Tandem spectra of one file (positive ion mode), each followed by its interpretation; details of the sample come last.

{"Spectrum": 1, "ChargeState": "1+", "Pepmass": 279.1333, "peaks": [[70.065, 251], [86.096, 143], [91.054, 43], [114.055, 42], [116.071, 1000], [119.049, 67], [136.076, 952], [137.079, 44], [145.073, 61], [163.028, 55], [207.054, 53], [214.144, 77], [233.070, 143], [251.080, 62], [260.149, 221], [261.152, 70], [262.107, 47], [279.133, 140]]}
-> Level 3: C14H18N2O4 | [M+H]+ | tyrosyl-proline or isomer | NC(Cc1ccc(O)cc1)C(=O)N1CCCC1C(=O)O. RT 0.5 min.
Peak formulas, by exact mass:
- 70.065: C4H8N+
- 86.096: C5H12N+ loss of C9H7NO4
- 91.054: C7H7+ loss of C7H12N2O4
- 114.055: C5H8NO2+ loss of C9H11NO2
- 116.071: C5H10NO2+ loss of C9H9NO2
- 119.049: C8H7O+ loss of C6H12N2O3
- 136.076: C8H10NO+ loss of C6H9NO3
- 262.107: C14H16NO4+ loss of NH3
- 279.133: C14H19N2O4+ (precursor)

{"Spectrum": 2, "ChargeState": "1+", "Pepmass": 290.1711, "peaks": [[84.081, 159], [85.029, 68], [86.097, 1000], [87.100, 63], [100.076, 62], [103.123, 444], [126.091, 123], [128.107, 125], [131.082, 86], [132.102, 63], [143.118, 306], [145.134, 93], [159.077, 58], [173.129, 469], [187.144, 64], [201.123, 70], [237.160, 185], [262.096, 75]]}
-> Tentative composition C12H24N3O5+. Estimated probability 0.61. RT 0.6 min.
Peak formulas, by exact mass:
- 84.081: C5H10N+
- 85.029: C4H5O2+
- 86.097: C5H12N+
- 100.076: C5H10NO+ loss of C7H14N2O4
- 103.123: C5H15N2+ loss of C7H9NO5
- 126.091: C7H12NO+ loss of C5H12N2O4
- 128.107: C7H14NO+ loss of C5H10N2O4
- 131.082: C5H11N2O2+ loss of C7H13NO3
- 132.102: C6H14NO2+ loss of C6H10N2O3
- 143.118: C7H15N2O+ loss of C5H9NO4
- 145.134: C7H17N2O+ loss of C5H7NO4
- 159.077: C6H11N2O3+ loss of C6H13NO2
- 173.129: C8H17N2O2+ loss of C4H7NO3
- 187.144: C9H19N2O2+ loss of C3H5NO3
- 201.123: C9H17N2O3+ loss of C3H7NO2
Possible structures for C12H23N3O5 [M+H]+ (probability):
- Gly-Ile-Thr, CCC(C)C(NC(=O)CN)C(=O)NC(C(=O)O)C(C)O: 0.33
- Leu-Ser-Ala, CC(C)CC(N)C(=O)NC(CO)C(=O)NC(C)C(=O)O: 0.04
- other: 0.63

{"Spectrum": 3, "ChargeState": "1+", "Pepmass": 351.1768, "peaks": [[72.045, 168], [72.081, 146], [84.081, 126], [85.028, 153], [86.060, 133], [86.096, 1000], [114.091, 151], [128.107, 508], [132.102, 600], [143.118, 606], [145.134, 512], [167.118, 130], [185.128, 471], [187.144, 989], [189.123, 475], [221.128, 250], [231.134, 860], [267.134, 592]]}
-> Likely formula C14H26N2O8 ([M+H]+, ion C14H27N2O8+). Estimated probability 0.94. RT 0.6 min.
Peak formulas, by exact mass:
- 72.045: C3H6NO+
- 72.081: C4H10N+
- 84.081: C5H10N+
- 85.028: C4H5O2+
- 86.060: C4H8NO+
- 86.096: C5H12N+
- 114.091: C6H12NO+
- 128.107: C7H14NO+
- 132.102: C6H14NO2+
- 143.118: C7H15N2O+
- 145.134: C7H17N2O+
- 167.118: C9H15N2O+ loss of C5H12O7
- 185.128: C9H17N2O2+ loss of C5H10O6
- 187.144: C9H19N2O2+ loss of C5H8O6
- 189.123: C8H17N2O3+ loss of C6H10O5
- 221.128: C12H17N2O2+ loss of C2H10O6
- 231.134: C10H19N2O4+ loss of C4H8O4
- 267.134: C13H19N2O4+ loss of CH8O4

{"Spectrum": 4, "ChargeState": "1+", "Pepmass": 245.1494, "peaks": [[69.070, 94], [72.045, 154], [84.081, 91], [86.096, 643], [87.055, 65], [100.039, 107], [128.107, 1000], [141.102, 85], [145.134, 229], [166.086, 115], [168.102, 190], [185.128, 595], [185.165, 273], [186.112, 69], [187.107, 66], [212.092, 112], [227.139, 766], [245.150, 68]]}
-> Likely formula C11H20N2O4 ([M+H]+, ion C11H21N2O4+). Estimated probability 0.97. RT 0.6 min.
Peak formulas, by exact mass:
- 69.070: C5H9+ loss of C6H12N2O4
- 72.045: C3H6NO+ loss of C8H15NO3
- 84.081: C5H10N+ loss of C6H11NO4
- 86.096: C5H12N+ loss of C6H9NO4
- 87.055: C3H7N2O+ loss of C8H14O3
- 100.039: C4H6NO2+ loss of C7H15NO2
- 128.107: C7H14NO+ loss of C4H7NO3
- 141.102: C7H13N2O+ loss of C4H8O3
- 145.134: C7H17N2O+ loss of C4H4O3
- 166.086: C9H12NO2+ loss of C2H9NO2
- 168.102: C9H14NO2+ loss of C2H7NO2
- 185.128: C9H17N2O2+ loss of C2H4O2
- 186.112: C9H16NO3+ loss of C2H5NO
- 187.107: C8H15N2O3+ loss of C3H6O
- 227.139: C11H19N2O3+ loss of H2O
- 245.150: C11H21N2O4+ (precursor)
Possible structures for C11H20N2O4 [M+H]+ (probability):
- CC(=O)NCCCCCNC(=O)CCC(=O)O (in silico): 0.22
- other: 0.78

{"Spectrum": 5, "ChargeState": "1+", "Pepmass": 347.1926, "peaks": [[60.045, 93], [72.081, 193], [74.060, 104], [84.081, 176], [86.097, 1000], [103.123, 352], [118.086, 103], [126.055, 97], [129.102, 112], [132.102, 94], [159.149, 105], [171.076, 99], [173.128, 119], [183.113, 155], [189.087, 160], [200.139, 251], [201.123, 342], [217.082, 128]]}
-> Likely formula C14H26N4O6 ([M+H]+, ion C14H27N4O6+). Estimated probability 0.96. RT 0.6 min.
Peak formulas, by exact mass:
- 60.045: C2H6NO+
- 72.081: C4H10N+
- 74.060: C3H8NO+
- 84.081: C5H10N+
- 86.097: C5H12N+
- 103.123: C5H15N2+
- 118.086: C5H12NO2+
- 126.055: C6H8NO2+
- 129.102: C6H13N2O+
- 132.102: C6H14NO2+
- 159.149: C8H19N2O+ loss of C6H8N2O5
- 171.076: C7H11N2O3+ loss of C7H16N2O3
- 173.128: C8H17N2O2+ loss of C6H10N2O4
- 183.113: C9H15N2O2+ loss of C5H12N2O4
- 189.087: C7H13N2O4+ loss of C7H14N2O2
- 200.139: C9H18N3O2+ loss of C5H9NO4
- 201.123: C9H17N2O3+ loss of C5H10N2O3
- 217.082: C8H13N2O5+ loss of C6H14N2O

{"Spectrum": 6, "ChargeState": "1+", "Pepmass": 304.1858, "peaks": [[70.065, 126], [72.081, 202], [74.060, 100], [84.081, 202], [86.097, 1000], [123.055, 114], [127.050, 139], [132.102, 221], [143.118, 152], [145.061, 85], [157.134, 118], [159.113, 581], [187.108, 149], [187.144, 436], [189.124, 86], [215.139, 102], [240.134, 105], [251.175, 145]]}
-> Likely formula C13H25N3O5 ([M+H]+, ion C13H26N3O5+). Estimated probability 0.96. RT 0.7 min.
Peak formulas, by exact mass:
- 70.065: C4H8N+
- 72.081: C4H10N+
- 74.060: C3H8NO+
- 84.081: C5H10N+
- 86.097: C5H12N+
- 123.055: C6H7N2O+ loss of C7H19NO4
- 127.050: C5H7N2O2+ loss of C8H19NO3
- 132.102: C6H14NO2+ loss of C7H12N2O3
- 143.118: C7H15N2O+ loss of C6H11NO4
- 145.061: C5H9N2O3+ loss of C8H17NO2
- 157.134: C8H17N2O+ loss of C5H9NO4
- 159.113: C7H15N2O2+ loss of C6H11NO3
- 187.108: C8H15N2O3+ loss of C5H11NO2
- 187.144: C9H19N2O2+ loss of C4H7NO3
- 189.124: C8H17N2O3+ loss of C5H9NO2
- 215.139: C10H19N2O3+ loss of C3H7NO2
- 240.134: C11H18N3O3+ loss of C2H8O2

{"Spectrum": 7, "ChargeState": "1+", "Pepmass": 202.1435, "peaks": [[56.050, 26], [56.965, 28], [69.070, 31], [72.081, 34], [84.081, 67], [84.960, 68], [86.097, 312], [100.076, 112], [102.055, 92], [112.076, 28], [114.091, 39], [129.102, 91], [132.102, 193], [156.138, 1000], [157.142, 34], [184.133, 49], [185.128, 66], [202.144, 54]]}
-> Likely formula C10H19NO3 ([M+H]+, ion C10H20NO3+). Class: Carboxylic acids and derivatives. Estimated probability 0.94. RT 0.7 min.
Peak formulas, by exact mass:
- 84.081: C5H10N+ loss of C5H10O3
- 86.097: C5H12N+ loss of C5H8O3
- 100.076: C5H10NO+ loss of C5H10O2
- 102.055: C4H8NO2+ loss of C6H12O
- 132.102: C6H14NO2+ loss of C4H6O
- 156.138: C9H18NO+ loss of CH2O2
- 184.133: C10H18NO2+ loss of H2O
- 202.144: C10H20NO3+ (precursor)

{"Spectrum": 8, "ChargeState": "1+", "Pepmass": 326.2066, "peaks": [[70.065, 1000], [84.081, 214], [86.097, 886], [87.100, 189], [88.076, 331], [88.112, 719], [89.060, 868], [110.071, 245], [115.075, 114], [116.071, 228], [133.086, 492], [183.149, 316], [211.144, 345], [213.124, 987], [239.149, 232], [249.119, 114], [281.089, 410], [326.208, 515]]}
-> Likely formula C16H27N3O4 ([M+H]+, ion C16H28N3O4+). Estimated probability 0.98. RT 0.7 min.
Peak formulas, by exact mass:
- 70.065: C4H8N+
- 84.081: C5H10N+
- 86.097: C5H12N+
- 88.076: C4H10NO+
- 88.112: C5H14N+
- 110.071: C5H8N3+
- 115.075: C6H11O2+
- 116.071: C5H10NO2+
- 183.149: C10H19N2O+ loss of C6H9NO3
- 211.144: C11H19N2O2+ loss of C5H9NO2
- 213.124: C10H17N2O3+ loss of C6H11NO
- 326.208: C16H28N3O4+ (precursor)
Possible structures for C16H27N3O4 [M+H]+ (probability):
- Ile-Pro-Pro, CCC(C)C(N)C(=O)N1CCCC1C(=O)N1CCCC1C(=O)O: 0.22
- Leu-Pro-Pro, CC(C)CC(N)C(=O)N1CCCC1C(=O)N1CCCC1C(=O)O: 0.14
- other: 0.64

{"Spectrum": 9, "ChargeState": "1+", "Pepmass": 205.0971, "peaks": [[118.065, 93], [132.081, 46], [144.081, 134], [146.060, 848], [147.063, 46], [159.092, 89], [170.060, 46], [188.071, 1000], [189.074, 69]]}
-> Level 2: Tryptophan | C11H12N2O2 | [M+H]+ | NC(Cc1c[nH]c2ccccc12)C(=O)O Could also be O=C(O)CNCc1c[nH]c2ccccc12. RT 0.7 min.
Peak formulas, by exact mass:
- 118.065: C8H8N+ loss of C3H5NO2
- 132.081: C9H10N+ loss of C2H3NO2
- 144.081: C10H10N+ loss of CH3NO2
- 146.060: C9H8NO+ loss of C2H5NO
- 159.092: C10H11N2+ loss of CH2O2
- 170.060: C11H8NO+ loss of H2O + NH3
- 188.071: C11H10NO2+ loss of NH3

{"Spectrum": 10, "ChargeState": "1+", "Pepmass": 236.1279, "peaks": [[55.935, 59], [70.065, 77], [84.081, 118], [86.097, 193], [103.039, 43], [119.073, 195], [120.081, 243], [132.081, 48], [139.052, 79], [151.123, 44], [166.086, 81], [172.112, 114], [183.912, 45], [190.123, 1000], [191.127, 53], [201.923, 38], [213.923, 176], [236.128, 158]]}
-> Likely formula C13H17NO3 ([M+H]+, ion C13H18NO3+). Class: Carboxylic acids and derivatives. Estimated probability 0.95. RT 0.7 min.
Peak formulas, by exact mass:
- 70.065: C4H8N+ loss of C9H10O3
- 84.081: C5H10N+ loss of C8H8O3
- 86.097: C5H12N+ loss of C8H6O3
- 103.039: C4H7O3+ loss of C9H11N
- 119.073: C8H9N+•
- 120.081: C8H10N+ loss of C5H8O3
- 132.081: C9H10N+ loss of C4H8O3
- 166.086: C9H12NO2+ loss of C4H6O
- 172.112: C12H14N+ loss of CH2O2 + H2O
- 190.123: C12H16NO+ loss of CH2O2
- 236.128: C13H18NO3+ (precursor)
Possible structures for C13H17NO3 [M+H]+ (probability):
- 2-(2-methylpropanoylamino)-3-phenylpropanoic acid, CC(C)C(=O)NC(Cc1ccccc1)C(=O)O: 0.08
- CC(=O)C(C)NC(Cc1ccccc1)C(=O)O (in silico): 0.06
- Phe-C4:0, CCCC(=O)NC(Cc1ccccc1)C(=O)O: 0.05
- other: 0.81

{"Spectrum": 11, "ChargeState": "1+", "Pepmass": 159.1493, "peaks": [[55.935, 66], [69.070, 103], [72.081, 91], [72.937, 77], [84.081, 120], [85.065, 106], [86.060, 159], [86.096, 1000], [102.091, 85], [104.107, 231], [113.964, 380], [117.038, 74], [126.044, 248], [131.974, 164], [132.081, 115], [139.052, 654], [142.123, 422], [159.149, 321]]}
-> Composition C8H19N2O+; not identified further. Class: Carboxylic acids and derivatives. Estimated probability 1.00. RT 0.8 min.
Peak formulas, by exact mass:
- 69.070: C5H9+ loss of C3H10N2O
- 72.081: C4H10N+ loss of C4H9NO
- 84.081: C5H10N+ loss of C3H9NO
- 85.065: C5H9O+ loss of C3H10N2
- 86.060: C4H8NO+ loss of C4H11N
- 86.096: C5H12N+ loss of C3H7NO
- 102.091: C5H12NO+ loss of C3H7N
- 104.107: C5H14NO+ loss of C3H5N
- 142.123: C8H16NO+ loss of NH3
- 159.149: C8H19N2O+ (precursor)

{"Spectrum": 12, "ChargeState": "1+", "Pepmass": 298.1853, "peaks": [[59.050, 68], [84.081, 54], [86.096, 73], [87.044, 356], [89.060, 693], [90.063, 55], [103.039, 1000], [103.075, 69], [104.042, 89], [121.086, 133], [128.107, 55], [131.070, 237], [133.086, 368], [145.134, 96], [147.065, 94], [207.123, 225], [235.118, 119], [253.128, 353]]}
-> Likely formula C12H24O7 ([M+NH4]+, ion C12H28NO7+). Class: Carboxylic acids and derivatives. Estimated probability 0.95. RT 0.8 min.
Peak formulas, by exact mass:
- 59.050: C3H7O+
- 87.044: C4H7O2+
- 89.060: C4H9O2+
- 103.039: C4H7O3+ loss of C8H21NO4
- 103.075: C5H11O2+ loss of C7H17NO5
- 121.086: C5H13O3+ loss of C7H15NO4
- 131.070: C6H11O3+ loss of C6H17NO4
- 147.065: C6H11O4+ loss of C6H17NO3
- 207.123: C9H19O5+ loss of C3H9NO2
- 235.118: C10H19O6+ loss of C2H9NO
- 253.128: C10H21O7+ loss of C2H7N
Possible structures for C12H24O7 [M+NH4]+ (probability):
- CCOC(=O)COCCOCCOCCOCCO: 0.48
- other: 0.52

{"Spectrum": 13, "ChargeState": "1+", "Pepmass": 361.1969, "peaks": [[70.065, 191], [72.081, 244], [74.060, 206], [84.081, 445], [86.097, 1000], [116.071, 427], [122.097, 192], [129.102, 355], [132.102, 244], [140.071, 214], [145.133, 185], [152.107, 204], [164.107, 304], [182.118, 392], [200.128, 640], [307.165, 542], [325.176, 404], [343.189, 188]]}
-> Tentative composition C16H29N2O7+. Estimated probability 0.56. RT 0.9 min.
Peak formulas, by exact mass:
- 70.065: C4H8N+
- 72.081: C4H10N+
- 74.060: C3H8NO+
- 84.081: C5H10N+
- 86.097: C5H12N+
- 116.071: C5H10NO2+
- 122.097: C8H12N+
- 129.102: C6H13N2O+
- 132.102: C6H14NO2+
- 140.071: C7H10NO2+
- 145.133: C7H17N2O+
- 152.107: C9H14NO+
- 164.107: C10H14NO+ loss of C6H15NO6
- 182.118: C10H16NO2+ loss of C6H13NO5
- 200.128: C10H18NO3+ loss of C6H11NO4
- 307.165: C16H23N2O4+ loss of 3 H2O
- 325.176: C16H25N2O5+ loss of 2 H2O

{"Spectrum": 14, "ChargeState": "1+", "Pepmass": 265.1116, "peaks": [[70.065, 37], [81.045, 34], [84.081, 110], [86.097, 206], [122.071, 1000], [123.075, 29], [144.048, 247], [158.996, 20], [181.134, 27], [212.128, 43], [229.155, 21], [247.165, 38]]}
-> Composition C12H17N4OS+; not identified further. Estimated probability 1.00. RT 0.9 min.
Peak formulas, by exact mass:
- 84.081: C5H10N+ loss of C7H7N3OS
- 86.097: C5H12N+ loss of C7H5N3OS
- 122.071: C6H8N3+ loss of C6H9NOS
- 144.048: C6H10NOS+ loss of C6H7N3

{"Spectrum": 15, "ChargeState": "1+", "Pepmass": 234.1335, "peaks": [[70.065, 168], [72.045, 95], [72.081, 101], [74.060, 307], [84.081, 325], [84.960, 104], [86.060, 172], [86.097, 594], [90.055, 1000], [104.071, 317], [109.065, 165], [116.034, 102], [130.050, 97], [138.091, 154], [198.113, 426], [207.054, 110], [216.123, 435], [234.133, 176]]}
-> Likely formula C10H19NO5 ([M+H]+, ion C10H20NO5+). Estimated probability 0.98. RT 1.0 min.
Peak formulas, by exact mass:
- 70.065: C4H8N+ loss of C6H12O5
- 72.045: C3H6NO+ loss of C7H14O4
- 72.081: C4H10N+ loss of C6H10O5
- 74.060: C3H8NO+ loss of C7H12O4
- 84.081: C5H10N+ loss of C5H10O5
- 86.060: C4H8NO+ loss of C6H12O4
- 86.097: C5H12N+ loss of C5H8O5
- 90.055: C3H8NO2+ loss of C7H12O3
- 104.071: C4H10NO2+ loss of C6H10O3
- 109.065: C7H9O+ loss of C3H11NO4
- 116.034: C4H6NO3+ loss of C6H14O2
- 130.050: C5H8NO3+ loss of C5H12O2
- 138.091: C8H12NO+ loss of C2H8O4
- 198.113: C10H16NO3+ loss of 2 H2O
- 216.123: C10H18NO4+ loss of H2O
- 234.133: C10H20NO5+ (precursor)
Possible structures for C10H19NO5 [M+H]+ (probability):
- CC(O)C(C)(C)C(O)C(=O)NCCC(=O)O: 0.15
- other: 0.85

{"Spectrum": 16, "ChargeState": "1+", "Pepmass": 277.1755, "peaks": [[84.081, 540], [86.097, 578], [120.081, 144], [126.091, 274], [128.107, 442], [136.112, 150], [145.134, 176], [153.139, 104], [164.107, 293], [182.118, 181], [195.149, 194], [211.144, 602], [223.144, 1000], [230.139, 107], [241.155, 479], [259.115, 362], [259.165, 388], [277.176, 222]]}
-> Likely formula C12H24N2O5 ([M+H]+, ion C12H25N2O5+). Estimated probability 0.93. RT 1.0 min.
Peak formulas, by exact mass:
- 84.081: C5H10N+ loss of C7H15NO5
- 86.097: C5H12N+ loss of C7H13NO5
- 120.081: C8H10N+ loss of C4H15NO5
- 126.091: C7H12NO+ loss of C5H13NO4
- 128.107: C7H14NO+ loss of C5H11NO4
- 136.112: C9H14N+ loss of C3H11NO5
- 145.134: C7H17N2O+ loss of C5H8O4
- 153.139: C9H17N2+ loss of C3H8O5
- 164.107: C10H14NO+ loss of C2H11NO4
- 182.118: C10H16NO2+ loss of C2H9NO3
- 195.149: C11H19N2O+ loss of CH6O4
- 211.144: C11H19N2O2+ loss of CH6O3
- 223.144: C12H19N2O2+ loss of 3 H2O
- 230.139: C11H20NO4+ loss of CH5NO
- 241.155: C12H21N2O3+ loss of 2 H2O
- 259.165: C12H23N2O4+ loss of H2O
- 277.176: C12H25N2O5+ (precursor)

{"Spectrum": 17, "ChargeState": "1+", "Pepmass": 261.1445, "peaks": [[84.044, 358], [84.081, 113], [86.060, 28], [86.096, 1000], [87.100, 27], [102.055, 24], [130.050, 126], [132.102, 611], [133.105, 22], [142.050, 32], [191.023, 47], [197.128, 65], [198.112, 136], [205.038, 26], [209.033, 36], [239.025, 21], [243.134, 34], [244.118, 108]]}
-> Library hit: gamma-Glutamylleucine; C11H20N2O5; [M+H]+; C(=O)(O)C(N)CCC(=O)NC(CC(C)C)C(=O)O. No standard was run, so an isomer is possible. RT 1.0 min.
Peak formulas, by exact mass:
- 84.044: C4H6NO+ loss of C7H15NO4
- 86.060: C4H8NO+ loss of C7H13NO4
- 86.096: C5H12N+ loss of C6H9NO5
- 102.055: C4H8NO2+ loss of C7H13NO3
- 130.050: C5H8NO3+ loss of C6H13NO2
- 132.102: C6H14NO2+ loss of C5H7NO3
- 142.050: C6H8NO3+ loss of C5H13NO2
- 198.112: C10H16NO3+ loss of CH5NO2
- 243.134: C11H19N2O4+ loss of H2O
- 244.118: C11H18NO5+ loss of NH3

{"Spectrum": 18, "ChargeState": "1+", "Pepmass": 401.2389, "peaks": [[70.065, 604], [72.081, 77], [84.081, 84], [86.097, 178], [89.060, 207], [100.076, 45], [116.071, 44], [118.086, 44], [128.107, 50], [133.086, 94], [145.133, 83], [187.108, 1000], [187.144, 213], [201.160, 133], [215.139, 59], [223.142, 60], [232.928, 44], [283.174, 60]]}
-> Likely formula C18H32N4O6 ([M+H]+, ion C18H33N4O6+). Estimated probability 0.96. RT 1.1 min.
Peak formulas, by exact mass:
- 70.065: C4H8N+
- 72.081: C4H10N+
- 84.081: C5H10N+
- 86.097: C5H12N+
- 89.060: C4H9O2+
- 100.076: C5H10NO+
- 116.071: C5H10NO2+
- 118.086: C5H12NO2+
- 128.107: C7H14NO+
- 145.133: C7H17N2O+
- 187.108: C8H15N2O3+
- 187.144: C9H19N2O2+
- 201.160: C10H21N2O2+
- 215.139: C10H19N2O3+ loss of C8H14N2O3

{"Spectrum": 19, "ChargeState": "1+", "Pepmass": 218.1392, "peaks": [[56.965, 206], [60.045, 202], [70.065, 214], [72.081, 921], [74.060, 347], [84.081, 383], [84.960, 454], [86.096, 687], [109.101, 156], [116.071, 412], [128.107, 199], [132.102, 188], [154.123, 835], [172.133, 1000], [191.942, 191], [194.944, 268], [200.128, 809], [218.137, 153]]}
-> Composition C10H20NO4+; not identified further. Estimated probability 1.00. RT 1.1 min.
Peak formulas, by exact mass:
- 60.045: C2H6NO+ loss of C8H14O3
- 70.065: C4H8N+ loss of C6H12O4
- 72.081: C4H10N+ loss of C6H10O4
- 74.060: C3H8NO+ loss of C7H12O3
- 84.081: C5H10N+ loss of C5H10O4
- 86.096: C5H12N+ loss of C5H8O4
- 109.101: C8H13+ loss of C2H7NO4
- 116.071: C5H10NO2+ loss of C5H10O2
- 128.107: C7H14NO+ loss of C3H6O3
- 132.102: C6H14NO2+ loss of C4H6O2
- 154.123: C9H16NO+ loss of CH2O2 + H2O
- 172.133: C9H18NO2+ loss of CH2O2
- 200.128: C10H18NO3+ loss of H2O
- 218.137: C10H20NO4+ (precursor)

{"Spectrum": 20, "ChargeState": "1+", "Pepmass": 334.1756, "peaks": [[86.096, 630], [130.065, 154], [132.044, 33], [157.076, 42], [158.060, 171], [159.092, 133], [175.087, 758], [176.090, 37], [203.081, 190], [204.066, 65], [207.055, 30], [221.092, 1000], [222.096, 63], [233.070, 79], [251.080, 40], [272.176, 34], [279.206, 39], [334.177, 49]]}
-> Likely formula C17H23N3O4 ([M+H]+, ion C17H24N3O4+). Estimated probability 0.96. RT 1.2 min.
Peak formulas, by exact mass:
- 86.096: C5H12N+
- 130.065: C9H8N+
- 157.076: C10H9N2+ loss of C7H15NO4
- 158.060: C10H8NO+ loss of C7H16N2O3
- 159.092: C10H11N2+ loss of C7H13NO4
- 175.087: C10H11N2O+ loss of C7H13NO3
- 203.081: C11H11N2O2+ loss of C6H13NO2
- 204.066: C11H10NO3+ loss of C6H14N2O
- 221.092: C11H13N2O3+ loss of C6H11NO
- 334.177: C17H24N3O4+ (precursor)
Possible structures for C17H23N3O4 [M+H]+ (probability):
- CC(C)CC(N)C(=O)NC(CC1C(=O)Nc2ccccc21)C(=O)O (in silico): 0.11
- other: 0.89

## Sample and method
Organism or sample type: Homo sapiens
Acquired on: Q Exactive
Study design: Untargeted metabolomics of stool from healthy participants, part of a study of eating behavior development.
Extract: ethanol-water (9:1)
Material: stool
Method: C18 RP-UHPLC, Q Exactive, positive mode
Clinical group: healthy
Data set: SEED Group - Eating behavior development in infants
